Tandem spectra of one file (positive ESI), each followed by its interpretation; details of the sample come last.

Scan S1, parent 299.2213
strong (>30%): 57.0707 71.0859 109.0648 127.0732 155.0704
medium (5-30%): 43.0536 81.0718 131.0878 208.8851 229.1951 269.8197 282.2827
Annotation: Likely formula C17H30O4 ([M+H]+, ion C17H31O4+). (p = 0.95). RT = 56.8 min.
Assigned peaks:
  43.0536 = C3H7+
  57.0707 = C4H9+
  71.0859 = C5H11+
  109.0648 = C7H9O+ (loss of C10H22O3)
  155.0704 = C8H11O3+ (loss of C9H20O)
Chance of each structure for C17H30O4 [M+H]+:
  2-(7-methyloctoxycarbonyl)cyclohexane-1-carboxylic acid, CC(C)CCCCCCOC(=O)C1CCCCC1C(=O)O (in silico) (0.07)
  Mono-isononyl-cyclohexane-1,2-dicarboxylate, CCCCC(C)CCCOC(=O)C1CCCCC1C(=O)O (0.05)
  none of these (0.88)

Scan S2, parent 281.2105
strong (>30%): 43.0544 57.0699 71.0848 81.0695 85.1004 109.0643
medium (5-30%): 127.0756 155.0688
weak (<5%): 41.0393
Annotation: Ion formula C17H29O3+; adduct and structure open. (p = 0.99). RT = 56.4 min.
Assigned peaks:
  41.0393 = C3H5+
  43.0544 = C3H7+
  57.0699 = C4H9+
  71.0848 = C5H11+
  81.0695 = C6H9+
  85.1004 = C6H13+ (loss of C11H16O3)
  109.0643 = C7H9O+ (loss of C10H20O2)
  127.0756 = C7H11O2+ (loss of C10H18O)

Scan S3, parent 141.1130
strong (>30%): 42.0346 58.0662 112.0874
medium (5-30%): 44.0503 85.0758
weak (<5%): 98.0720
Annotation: Putatively Methenamine (C6H12N4, [M+H]+): C1N2CN3CN1CN(C2)C3. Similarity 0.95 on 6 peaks. RT = 56.5 min.
Assigned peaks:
  42.0346 = C2H4N+ (loss of C4H9N3)
  44.0503 = C2H6N+ (loss of C4H7N3)
  58.0662 = C3H8N+ (loss of C3H5N3)
  85.0758 = C4H9N2+ (loss of C2H4N2)
  98.0720 = C4H8N3+ (loss of C2H5N)
  112.0874 = C5H10N3+ (loss of CH3N)

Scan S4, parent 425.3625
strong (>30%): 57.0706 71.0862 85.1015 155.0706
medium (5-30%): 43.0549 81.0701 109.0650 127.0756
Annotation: [M+H]+ of DINCH (C26H48O4); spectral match. CC(C)CCCCCCOC(=O)C1CCCCC1C(=O)OCCCCCCC(C)C. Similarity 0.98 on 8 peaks. RT = 56.9 min.
Assigned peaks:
  57.0706 = C4H9+
  71.0862 = C5H11+
  81.0701 = C6H9+
  85.1015 = C6H13+
  109.0650 = C7H9O+
  127.0756 = C7H11O2+
  155.0706 = C8H11O3+

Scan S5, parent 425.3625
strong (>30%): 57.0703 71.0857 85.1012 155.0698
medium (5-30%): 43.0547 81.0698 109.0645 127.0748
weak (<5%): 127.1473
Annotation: Level 2: DINCH | C26H48O4 | [M+H]+ | C1(C(=O)OCCCCCCC(C)C)CCCCC1C(=O)OCCCCCCC(C)C. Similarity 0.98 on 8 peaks. RT = 56.9 min.
Assigned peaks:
  57.0703 = C4H9+
  71.0857 = C5H11+
  81.0698 = C6H9+
  85.1012 = C6H13+
  109.0645 = C7H9O+
  127.0748 = C7H11O2+
  127.1473 = C9H19+
  155.0698 = C8H11O3+

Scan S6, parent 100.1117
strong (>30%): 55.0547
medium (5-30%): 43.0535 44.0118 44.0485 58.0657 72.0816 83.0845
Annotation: Likely formula C6H13N ([M+H]+, ion C6H14N+). (p = 0.83). RT = 56.8 min.
Assigned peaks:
  43.0535 = C3H7+ (loss of C3H7N)
  44.0485 = C2H6N+ (loss of C4H8)
  55.0547 = C4H7+ (loss of C2H7N)
  58.0657 = C3H8N+ (loss of C3H6)
  72.0816 = C4H10N+ (loss of C2H4)
  83.0845 = C6H11+ (loss of NH3)
Chance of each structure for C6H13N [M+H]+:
  Cyclohexylamine, NC1CCCCC1 (0.15)
  CC1CCCCN1 (0.07)
  none of these (0.78)

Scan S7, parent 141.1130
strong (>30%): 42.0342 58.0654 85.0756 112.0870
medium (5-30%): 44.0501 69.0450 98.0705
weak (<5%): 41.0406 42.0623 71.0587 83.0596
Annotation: Methenamine, C6H12N4, [M+H]+, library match (level 2). SMILES C1N2CN3CN1CN(C2)C3. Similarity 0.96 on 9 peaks. RT = 57.0 min.
Assigned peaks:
  42.0342 = C2H4N+ (loss of C4H9N3)
  44.0501 = C2H6N+ (loss of C4H7N3)
  58.0654 = C3H8N+ (loss of C3H5N3)
  69.0450 = C3H5N2+ (loss of C3H8N2)
  83.0596 = C4H7N2+ (loss of C2H6N2)
  85.0756 = C4H9N2+ (loss of C2H4N2)
  98.0705 = C4H8N3+ (loss of C2H5N)
  112.0870 = C5H10N3+ (loss of CH3N)

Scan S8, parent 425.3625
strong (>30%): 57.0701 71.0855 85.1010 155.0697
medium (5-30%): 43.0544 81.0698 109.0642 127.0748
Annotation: Putatively DINCH (C26H48O4, [M+H]+): CC(C)CCCCCCOC(=O)C1CCCCC1C(=O)OCCCCCCC(C)C. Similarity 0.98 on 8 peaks. RT = 56.3 min.
Assigned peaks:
  57.0701 = C4H9+
  71.0855 = C5H11+
  81.0698 = C6H9+
  85.1010 = C6H13+
  109.0642 = C7H9O+
  127.0748 = C7H11O2+
  155.0697 = C8H11O3+

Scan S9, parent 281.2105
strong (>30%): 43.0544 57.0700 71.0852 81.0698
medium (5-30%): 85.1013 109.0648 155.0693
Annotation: Ion formula C17H29O3+; adduct and structure open. (p = 0.99). RT = 56.5 min.
Assigned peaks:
  43.0544 = C3H7+
  57.0700 = C4H9+
  71.0852 = C5H11+
  81.0698 = C6H9+
  85.1013 = C6H13+ (loss of C11H16O3)
  109.0648 = C7H9O+ (loss of C10H20O2)
  155.0693 = C8H11O3+ (loss of C9H18)

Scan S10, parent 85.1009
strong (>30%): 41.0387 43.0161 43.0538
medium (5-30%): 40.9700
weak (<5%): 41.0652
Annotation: Ion formula C6H13+; adduct and structure open. (p = 0.92). RT = 56.5 min.
Assigned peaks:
  41.0387 = C3H5+ (loss of C3H8)
  43.0538 = C3H7+ (loss of C3H6)
Chance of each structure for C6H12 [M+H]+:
  4-Methyl-1-pentene, C=CCC(C)C (0.15)
  none of these (0.85)

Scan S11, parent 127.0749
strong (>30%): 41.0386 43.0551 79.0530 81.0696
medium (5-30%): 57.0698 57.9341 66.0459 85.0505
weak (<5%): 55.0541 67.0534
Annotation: Likely formula C7H10O2 ([M+H]+, ion C7H11O2+). (p = 0.90). RT = 56.8 min.
Assigned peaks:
  41.0386 = C3H5+ (loss of C4H6O2)
  43.0551 = C3H7+ (loss of C4H4O2)
  57.0698 = C4H9+ (loss of C3H2O2)
  81.0696 = C6H9+ (loss of CH2O2)

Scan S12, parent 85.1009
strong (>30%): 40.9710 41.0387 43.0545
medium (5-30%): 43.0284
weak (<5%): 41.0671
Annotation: Ion formula C6H13+; adduct and structure open. (p = 0.98). RT = 56.5 min.
Assigned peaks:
  41.0387 = C3H5+ (loss of C3H8)
  43.0545 = C3H7+ (loss of C3H6)

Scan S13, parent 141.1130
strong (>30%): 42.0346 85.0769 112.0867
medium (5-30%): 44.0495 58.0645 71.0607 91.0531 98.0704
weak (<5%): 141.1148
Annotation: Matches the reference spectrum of Methenamine. Formula C6H12N4, ion [M+H]+, structure N12CN3CN(C1)CN(C3)C2. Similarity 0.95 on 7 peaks. RT = 56.5 min.
Assigned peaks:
  42.0346 = C2H4N+ (loss of C4H9N3)
  44.0495 = C2H6N+ (loss of C4H7N3)
  58.0645 = C3H8N+ (loss of C3H5N3)
  71.0607 = C3H7N2+ (loss of C3H6N2)
  85.0769 = C4H9N2+ (loss of C2H4N2)
  98.0704 = C4H8N3+ (loss of C2H5N)
  112.0867 = C5H10N3+ (loss of CH3N)
  141.1148 = precursor

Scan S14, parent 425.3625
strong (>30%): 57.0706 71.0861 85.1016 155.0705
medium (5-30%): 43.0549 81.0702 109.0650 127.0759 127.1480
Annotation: C26H48O4, seen as [M+H]+. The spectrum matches DINCH, C1CCCC(C(=O)OCCCCCCC(C)C)C1C(=O)OCCCCCCC(C)C (MSI level 2). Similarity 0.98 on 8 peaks. RT = 56.3 min.
Assigned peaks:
  57.0706 = C4H9+
  71.0861 = C5H11+
  81.0702 = C6H9+
  85.1016 = C6H13+
  109.0650 = C7H9O+
  127.0759 = C7H11O2+
  127.1480 = C9H19+
  155.0705 = C8H11O3+

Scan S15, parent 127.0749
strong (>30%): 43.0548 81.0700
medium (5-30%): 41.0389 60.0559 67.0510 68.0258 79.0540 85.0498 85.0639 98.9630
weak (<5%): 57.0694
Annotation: Ion formula C7H11O2+; adduct and structure open. (p = 1.00). RT = 56.8 min.
Assigned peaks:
  41.0389 = C3H5+ (loss of C4H6O2)
  43.0548 = C3H7+ (loss of C4H4O2)
  57.0694 = C4H9+ (loss of C3H2O2)
  79.0540 = C6H7+ (loss of CH4O2)
  81.0700 = C6H9+ (loss of CH2O2)
  85.0639 = C5H9O+ (loss of C2H2O)

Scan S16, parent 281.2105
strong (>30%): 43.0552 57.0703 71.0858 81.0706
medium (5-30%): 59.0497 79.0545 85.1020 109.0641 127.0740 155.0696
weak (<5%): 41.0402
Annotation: Ion formula C17H29O3+; adduct and structure open. (p = 0.99). RT = 57.0 min.
Assigned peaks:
  43.0552 = C3H7+
  57.0703 = C4H9+
  59.0497 = C3H7O+
  71.0858 = C5H11+
  79.0545 = C6H7+
  81.0706 = C6H9+
  85.1020 = C6H13+ (loss of C11H16O3)
  109.0641 = C7H9O+ (loss of C10H20O2)
  155.0696 = C8H11O3+ (loss of C9H18)

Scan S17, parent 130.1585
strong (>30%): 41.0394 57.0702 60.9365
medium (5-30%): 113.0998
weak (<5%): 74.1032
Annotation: Ion formula C8H20N+; adduct and structure open. Likely class: Organonitrogen compounds. (p = 0.99). RT = 56.6 min.
Assigned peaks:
  41.0394 = C3H5+ (loss of C5H15N)
  57.0702 = C4H9+ (loss of C4H11N)

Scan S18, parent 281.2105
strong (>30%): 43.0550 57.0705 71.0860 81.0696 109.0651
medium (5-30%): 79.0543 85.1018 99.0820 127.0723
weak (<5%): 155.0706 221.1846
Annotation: Ion formula C17H29O3+; adduct and structure open. (p = 0.99). RT = 57.0 min.
Assigned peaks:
  43.0550 = C3H7+
  57.0705 = C4H9+
  71.0860 = C5H11+
  79.0543 = C6H7+
  81.0696 = C6H9+
  85.1018 = C6H13+ (loss of C11H16O3)
  109.0651 = C7H9O+ (loss of C10H20O2)

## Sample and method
Source: Homo sapiens
MS platform: 6545 Q-TOF LC/MS
Run details: a blank or control run
Study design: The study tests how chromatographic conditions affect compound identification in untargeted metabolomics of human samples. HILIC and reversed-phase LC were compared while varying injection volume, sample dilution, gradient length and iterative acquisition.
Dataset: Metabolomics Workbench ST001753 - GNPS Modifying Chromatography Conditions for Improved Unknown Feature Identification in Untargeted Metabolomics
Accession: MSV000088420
